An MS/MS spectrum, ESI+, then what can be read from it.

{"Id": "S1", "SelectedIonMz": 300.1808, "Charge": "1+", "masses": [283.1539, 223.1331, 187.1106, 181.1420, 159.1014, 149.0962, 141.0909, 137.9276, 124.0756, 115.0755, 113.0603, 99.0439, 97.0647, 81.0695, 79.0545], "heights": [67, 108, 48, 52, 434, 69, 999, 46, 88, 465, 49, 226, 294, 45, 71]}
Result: The ion is C15H26NO5+. Confidence 0.94. Retention time: 3.4 min.
Peak formulas, by exact mass: m/z 283.1539 C15H23O5+ (loss of NH3) | m/z 223.1331 C13H19O3+ (loss of C2H7NO2) | m/z 159.1014 C8H15O3+ | m/z 149.0962 C10H13O+ | m/z 141.0909 C8H13O2+ | m/z 124.0756 C7H10NO+ | m/z 115.0755 C6H11O2+ | m/z 113.0603 C6H9O2+ | m/z 99.0439 C5H7O2+ | m/z 97.0647 C6H9O+ | m/z 81.0695 C6H9+ | m/z 79.0545 C6H7+

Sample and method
Study organism: Homo sapiens
Acquired on: Q Exactive
Sample: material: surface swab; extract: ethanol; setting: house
Project: Homechem LCMS data
Repository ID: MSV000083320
